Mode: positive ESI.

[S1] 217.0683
56.9652 | 0.05 / 67.0544 | 0.01 / 76.0760 | 0.06 / 79.0542 | 0.01 / 89.8990 | 0.01 / 93.0702 | 0.02
95.0493 | 0.01 / 99.0442 | 0.01 / 105.9353 | 0.01 / 107.0854 | 0.02 / 114.9681 | 0.02 / 116.1071 | 0.10
128.9860 | 0.01 / 129.0529 | 0.09 "C4H10NaO3+ loss of C3H4O3" / 132.9583 | 0.01 / 132.9787 | 0.02 / 135.0799 | 0.01 / 135.1170 | 0.02
136.9047 | 0.02 / 140.0708 | 0.02 / 146.9966 | 0.01 / 150.1580 | 0.01 / 177.0060 | 0.02 / 185.0422 | 1.00 "C6H10NaO5+ loss of CH4O"
199.0576 | 0.07 "C7H12NaO5+ loss of H2O" / 213.0103 | 0.05 / 217.0699 | 0.38 "C7H14NaO6+ precursor"
Result: C7H14NaO6+; most likely C7H14O6 as [M+Na]+. No structure assigned. Estimated probability 0.94. RT 0.5 min.

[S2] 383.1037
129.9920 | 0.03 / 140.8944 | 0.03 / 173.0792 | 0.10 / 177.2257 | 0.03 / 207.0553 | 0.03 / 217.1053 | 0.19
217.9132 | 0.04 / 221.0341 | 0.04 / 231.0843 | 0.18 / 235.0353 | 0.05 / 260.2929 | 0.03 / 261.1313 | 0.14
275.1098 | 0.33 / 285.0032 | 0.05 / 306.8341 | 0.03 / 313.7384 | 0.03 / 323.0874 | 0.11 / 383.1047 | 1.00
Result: No confident match or formula. RT 0.5 min.

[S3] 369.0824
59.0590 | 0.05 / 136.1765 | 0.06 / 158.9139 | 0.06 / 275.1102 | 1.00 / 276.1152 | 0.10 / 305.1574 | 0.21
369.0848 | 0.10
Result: Not annotated. RT 0.6 min.

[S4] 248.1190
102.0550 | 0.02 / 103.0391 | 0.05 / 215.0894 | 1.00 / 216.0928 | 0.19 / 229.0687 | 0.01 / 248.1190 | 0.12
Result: Not annotated. RT 0.6 min.

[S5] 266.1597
51.9121 | 0.02 / 70.0654 | 0.04 "C4H8N+" / 72.0451 | 0.02 / 87.0444 | 0.02 / 88.0757 | 0.04 / 89.0598 | 0.05 "C4H9O2+"
91.0179 | 0.02 / 102.0549 | 0.13 "C4H8NO2+" / 103.0391 | 0.11 "C4H7O3+" / 113.9636 | 0.05 / 116.0707 | 1.00 "C5H10NO2+" / 133.0864 | 0.02
160.0607 | 0.03 / 160.0970 | 0.66 "C7H14NO3+" / 176.1288 | 0.02 / 204.1235 | 0.20 "C9H18NO4+ loss of C2H6O2" / 209.0397 | 0.04 / 238.1653 | 0.04 "C10H24NO5+ loss of CO"
248.1501 | 0.09 "C11H22NO5+ loss of H2O" / 251.0432 | 0.02 / 266.1593 | 0.02 "C11H24NO6+ precursor"
Result: Ion formula C11H24NO6+; adduct and structure open. Likely class: Carboxylic acids and derivatives. Estimated probability 0.98. RT 0.6 min.

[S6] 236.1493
55.9349 | 0.02 / 56.9653 | 0.03 / 59.0498 | 0.02 / 62.0553 | 0.01 / 86.0602 | 1.00 "C4H8NO+" / 87.0443 | 0.34 "C4H7O2+"
89.0600 | 0.12 "C4H9O2+" / 103.0394 | 0.10 "C4H7O3+" / 105.1312 | 0.01 / 113.9641 | 0.02 / 131.0706 | 0.03 / 147.0817 | 0.01
210.9952 | 0.02 / 213.9232 | 0.03 / 236.1496 | 0.08 "C10H22NO5+ precursor"
Result: C10H22NO5+; most likely C10H21NO5 as [M+H]+. No structure assigned. Estimated probability 0.95. RT 0.6 min.
Possible structures for C10H21NO5 [M+H]+ (probability): 2-[2-(2-hydroxyethoxy)ethoxy]ethyl 4-aminobutanoate, NCCCC(=O)OCCOCCOCCO, p=48%; 4-[2-[2-(2-hydroxyethoxy)ethoxy]ethoxy]butanamide, NC(=O)CCCOCCOCCOCCO, p=4%; none of these, p=48%

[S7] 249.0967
59.0497 | 0.03 / 73.0288 | 0.04 "C3H5O2+" / 85.0284 | 0.01 / 87.0442 | 0.28 "C4H7O2+" / 89.0597 | 0.06 "C4H9O2+" / 99.0441 | 0.04
101.0234 | 0.03 / 103.0391 | 1.00 "C4H7O3+" / 104.0426 | 0.01 / 107.0702 | 0.05 "C4H11O3+" / 113.9639 | 0.03 / 119.0704 | 0.03
131.9743 | 0.01 / 147.0655 | 0.16 "C6H11O4+" / 179.0004 | 0.03 / 191.0915 | 0.04 "C8H15O5+ loss of C2H2O2" / 205.0156 | 0.03 / 216.0929 | 0.04
249.0972 | 0.06 "C10H17O7+ precursor"
Result: C10H17O7+; most likely C10H16O7 as [M+H]+. No structure assigned. Estimated probability 0.87. RT 0.7 min.
Possible structures for C10H16O7 [M+H]+ (probability): 1,4,7,10,13-pentaoxacyclopentadecane-2,6-dione, O=C1COCC(=O)OCCOCCOCCO1, p=19%; 1,4,7,10,13-pentaoxacyclopentadecane-2,12-dione, O=C1COCCOCCOCC(=O)OCCO1, p=4%; O=C1COCCOCCOCCOC(=O)CO1 (in silico), p=3%; O=C1COCCOCC(=O)OCCOCCO1 (in silico), p=3%; none of these, p=71%

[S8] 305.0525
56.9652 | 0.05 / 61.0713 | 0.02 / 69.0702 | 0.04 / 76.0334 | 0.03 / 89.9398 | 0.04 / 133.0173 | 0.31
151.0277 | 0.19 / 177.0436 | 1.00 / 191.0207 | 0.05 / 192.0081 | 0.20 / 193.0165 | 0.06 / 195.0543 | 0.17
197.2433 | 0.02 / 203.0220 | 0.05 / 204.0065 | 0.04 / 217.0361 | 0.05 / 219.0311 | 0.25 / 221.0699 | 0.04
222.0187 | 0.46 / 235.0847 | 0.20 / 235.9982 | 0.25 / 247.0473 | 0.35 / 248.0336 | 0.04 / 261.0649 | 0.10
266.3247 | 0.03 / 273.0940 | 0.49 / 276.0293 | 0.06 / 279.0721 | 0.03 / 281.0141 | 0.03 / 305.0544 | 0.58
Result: No confident match or formula. RT 0.9 min.

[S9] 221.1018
56.9653 | 0.06 / 59.0497 | 0.38 "C3H7O+" / 61.9525 | 0.01 / 73.0287 | 0.06 "C3H5O2+" / 84.9597 | 0.02 / 87.0442 | 0.33 "C4H7O2+"
88.0476 | 0.01 / 89.0598 | 0.18 "C4H9O2+" / 99.0443 | 0.02 / 103.0391 | 1.00 "C4H7O3+" / 103.0755 | 0.37 "C5H11O2+" / 104.0422 | 0.02
112.8987 | 0.01 / 119.0702 | 0.02 / 131.0458 | 0.01 / 133.0862 | 0.03 / 147.0664 | 0.02 / 174.0507 | 0.01
192.0093 | 0.02
Result: C9H17O6+; most likely C9H16O6 as [M+H]+. No structure assigned. Estimated probability 0.78. RT 1.0 min.

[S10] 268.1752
54.0243 | 0.02 / 54.9861 | 0.02 / 59.0496 | 0.15 "C3H7O+" / 74.0190 | 0.02 / 87.0441 | 0.18 "C4H7O2+" / 89.0596 | 0.03
103.0390 | 1.00 "C4H7O3+" / 103.0755 | 0.23 "C5H11O2+" / 104.0423 | 0.12 / 119.0703 | 0.05 "C5H11O3+" / 121.9579 | 0.06 / 147.0660 | 0.06 "C6H11O4+"
150.0014 | 0.19 / 155.1396 | 0.03 / 175.9797 | 0.11 / 193.9900 | 0.19 / 226.2211 | 0.03 / 239.9417 | 0.14
257.9518 | 0.15
Result: C11H26NO6+; most likely C11H22O6 as [M+NH4]+. No structure assigned. Estimated probability 0.93. RT 1.1 min.

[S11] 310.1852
72.0449 | 0.05 "C3H6NO+" / 87.0440 | 0.08 "C4H7O2+" / 89.0598 | 0.09 "C4H9O2+" / 102.0550 | 0.36 "C4H8NO2+" / 116.0708 | 0.69 "C5H10NO2+" / 132.1019 | 0.07 "C6H14NO2+"
160.0970 | 1.00 "C7H14NO3+" / 204.1233 | 0.49 "C9H18NO4+" / 225.8855 | 0.07 / 248.1487 | 0.07 "C11H22NO5+ loss of C2H6O2" / 282.1914 | 0.11 "C12H28NO6+ loss of CO" / 292.1756 | 0.19 "C13H26NO6+ loss of H2O"
Result: C13H28NO7+; most likely C13H27NO7 as [M+H]+. No structure assigned. Estimated probability 0.97. RT 1.2 min.
Possible structures for C13H27NO7 [M+H]+ (probability): O=CN(CCOCCOCCO)CCOCCOCCO (in silico), p=16%; CNC(=O)COCCOCCOCCOCCOCCO, p=5%; none of these, p=79%

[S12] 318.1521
88.0474 | 0.04 / 175.8509 | 0.02 / 192.2032 | 0.03 / 207.0549 | 0.03 / 217.1026 | 0.03 / 223.1299 | 0.03
259.1196 | 0.03 / 261.1313 | 1.00 "C10H22NaO6+ loss of C2H3NO" / 262.1350 | 0.04 / 273.1987 | 0.03 / 318.1531 | 0.51 "C12H25NNaO7+ precursor"
Result: C12H25NNaO7+; most likely C12H25NO7 as [M+Na]+. No structure assigned. Likely class: Carboxylic acids and derivatives. Another ion of the same compound would help confirm this. Estimated probability 0.93. RT 1.2 min.

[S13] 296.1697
58.0293 | 0.02 / 61.9511 | 0.01 / 87.0442 | 0.03 / 89.0599 | 0.21 "C4H9O2+" / 98.8888 | 0.02 / 102.0550 | 1.00 "C4H8NO2+"
133.0860 | 0.07 / 222.8762 | 0.02 / 296.1711 | 0.15 "C12H26NO7+ precursor"
Result: C12H26NO7+; most likely C12H25NO7 as [M+H]+. No structure assigned. Likely class: Carboxylic acids and derivatives. Estimated probability 0.99. RT 1.3 min.
Possible structures for C12H25NO7 [M+H]+ (probability): CNC(=O)OCCOCCOCCOCCOCCO, p=16%; NCC(=O)OCCOCCOCCOCCOCCO (in silico), p=14%; NC(=O)COCCOCCOCCOCCOCCO, p=8%; none of these, p=62%

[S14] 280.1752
59.0906 | 0.02 / 68.9243 | 0.02 / 86.0602 | 1.00 "C4H8NO+" / 87.0445 | 0.13 "C4H7O2+" / 89.0600 | 0.02 / 109.9815 | 0.02
133.0859 | 0.02 / 149.0236 | 0.04 / 276.0108 | 0.02 / 280.1759 | 0.09 "C12H26NO6+ precursor"
Result: C12H26NO6+; most likely C12H25NO6 as [M+H]+. No structure assigned. Estimated probability 0.94. RT 1.3 min.
Possible structures for C12H25NO6 [M+H]+ (probability): NCCCC(=O)OCCOCCOCCOCCO, p=36%; CC(=O)NCCOCCOCCOCCOCCO (in silico), p=8%; 4-[2-[2-[2-(2-hydroxyethoxy)ethoxy]ethoxy]ethoxy]butanamide, NC(=O)CCCOCCOCCOCCOCCO, p=5%; none of these, p=51%

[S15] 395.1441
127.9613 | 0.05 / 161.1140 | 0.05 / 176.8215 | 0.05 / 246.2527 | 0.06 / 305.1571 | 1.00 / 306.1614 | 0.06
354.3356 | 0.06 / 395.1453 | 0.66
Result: No annotation. RT 1.4 min.

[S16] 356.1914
57.9252 | 0.03 / 59.0495 | 0.03 / 60.0813 | 0.14 / 67.0732 | 0.03 / 74.0967 | 0.23 / 80.0018 | 0.03
87.0444 | 0.09 "C4H7O2+" / 103.0390 | 1.00 "C4H7O3+" / 103.0753 | 0.25 "C5H11O2+" / 105.0700 | 0.04 / 119.0703 | 0.04 "C5H11O3+" / 133.0861 | 0.05
133.1010 | 0.14 / 147.0655 | 0.07 "C6H11O4+" / 163.0970 | 0.06 "C7H15O4+" / 191.0919 | 0.08 "C8H15O5+" / 207.1248 | 0.04 / 215.0736 | 0.04
235.1179 | 0.08 "C10H19O6+" / 265.1286 | 0.53 "C11H21O7+ loss of C3H9NO2" / 311.1347 | 0.17 "C12H23O9+ loss of C2H7N" / 356.1955 | 0.06 "C14H30NO9+ precursor"
Result: Ion formula C14H30NO9+; adduct and structure open. Likely class: Carboxylic acids and derivatives. Estimated probability 0.95. RT 1.9 min.

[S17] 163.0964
55.9348 | 0.02 / 59.0497 | 0.38 "C3H7O+" / 75.0444 | 0.01 / 77.0601 | 0.02 / 79.0543 | 0.01 / 80.9454 | 0.07
81.0337 | 0.02 / 81.0700 | 0.02 / 87.0442 | 1.00 "C4H7O2+ loss of C3H8O2" / 88.0479 | 0.01 / 89.0598 | 0.28 "C4H9O2+ loss of C3H6O2" / 98.9558 | 0.01
103.0754 | 0.12 "C5H11O2+ loss of C2H4O2" / 105.0340 | 0.04 / 116.9660 | 0.16 / 131.9738 | 0.01 / 133.9124 | 0.01 / 135.0435 | 0.01
139.9823 | 0.34 / 140.9719 | 0.01 / 146.0239 | 0.01
Result: C7H15O4+; most likely C7H14O4 as [M+H]+. No structure assigned. Estimated probability 0.92. RT 1.9 min.

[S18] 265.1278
59.0497 | 0.25 "C3H7O+" / 73.0287 | 0.04 / 77.0599 | 0.01 / 87.0442 | 0.27 "C4H7O2+" / 88.0476 | 0.03 / 89.0599 | 0.07 "C4H9O2+"
99.0443 | 0.01 / 103.0391 | 1.00 "C4H7O3+" / 103.0755 | 0.28 "C5H11O2+" / 104.0428 | 0.01 / 117.0550 | 0.01 / 121.0863 | 0.02
131.0703 | 0.01 / 133.0869 | 0.03 / 147.0655 | 0.04 / 226.8942 | 0.02
Result: Ion formula C11H21O7+; adduct and structure open. Estimated probability 0.97. RT 1.9 min.

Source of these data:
MS platform: Q Exactive
Sample: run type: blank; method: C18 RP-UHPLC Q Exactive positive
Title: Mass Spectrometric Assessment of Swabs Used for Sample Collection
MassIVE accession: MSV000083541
